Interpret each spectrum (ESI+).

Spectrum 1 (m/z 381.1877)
**top, >50%** 136.0616 [C5H6N5+]
**high, 20-50%** 161.0442 [C6H9O5+]
**mid, 5-20%** 115.0389 [C5H7O3+] / 246.1333 [C11H20NO5+ (C5H5N5 lost)] / 381.1876 [precursor]
**low, <5%** 97.0285 [C5H5O2+] / 143.0336 / 218.1382 [C10H20NO4+ (C6H5N5O lost)] / 268.1029 / 363.1768
Ion C16H25N6O5+, likely [M+H]+ of C16H24N6O5; structure open. (p = 0.97). tR 4.4 min.

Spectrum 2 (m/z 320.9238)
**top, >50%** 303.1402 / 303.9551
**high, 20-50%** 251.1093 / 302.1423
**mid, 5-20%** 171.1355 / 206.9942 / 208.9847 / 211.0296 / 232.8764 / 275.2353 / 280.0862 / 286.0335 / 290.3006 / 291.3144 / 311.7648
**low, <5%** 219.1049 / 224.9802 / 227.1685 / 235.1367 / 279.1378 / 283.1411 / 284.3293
Not annotated. tR 5.5 min.

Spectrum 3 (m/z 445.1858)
**top, >50%** 119.0855 [C9H11+]
**high, 20-50%** 149.0595 [C9H9O2+]
**mid, 5-20%** 133.0647 [C9H9O+]
**low, <5%** 158.9639 / 359.0276
Ion C24H29O8+, likely [M+H]+ of C24H28O8; structure open. (p = 0.91). tR 7.3 min.

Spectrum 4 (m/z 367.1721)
**top, >50%** 136.0617 [C5H6N5+]
**high, 20-50%** 161.0444 [C6H9O5+] / 367.1678
**mid, 5-20%** 232.1177 [C10H18NO5+ (C5H5N5 lost)]
**low, <5%** 97.0283 [C5H5O2+] / 115.0390 [C5H7O3+] / 143.0335 / 204.1239 / 268.1033 / 349.1613
Ion C15H23N6O5+, likely [M+H]+ of C15H22N6O5; structure open. (p = 0.99). tR 4.3 min.
Structure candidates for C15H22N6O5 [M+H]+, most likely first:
0.07 CC(C)C(N)C(=O)OC1C(CO)OC(n2cnc3c(N)ncnc32)C1O (in silico)
0.06 CC(C)C(N)C(=O)OC1C(O)C(CO)OC1n1cnc2c(N)ncnc21 (in silico)
0.87 none of these

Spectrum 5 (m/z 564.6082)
**top, >50%** 564.6074 [precursor]
**mid, 5-20%** 267.2678 [C18H35O+]
**low, <5%** 133.0855 / 158.9638 / 298.3464 [C20H44N+] / 522.1056 / 523.1047 / 547.0535
Ion formula C38H78NO+; adduct and structure open. (p = 0.94). tR 7.4 min.

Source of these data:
Organism or sample type: Homo sapiens
MS platform: LTQ Orbitrap Velos
Preparation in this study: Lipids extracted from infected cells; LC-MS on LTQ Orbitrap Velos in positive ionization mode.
Sample metadata: strain: 2B4; time: 48 h post-infection; method: lipidomics, positive ionization, LTQ Orbitrap Velos; treatment: icSARS-CoV delta ORF6 mutant infection; dose: MOI 5; material: cells
Study: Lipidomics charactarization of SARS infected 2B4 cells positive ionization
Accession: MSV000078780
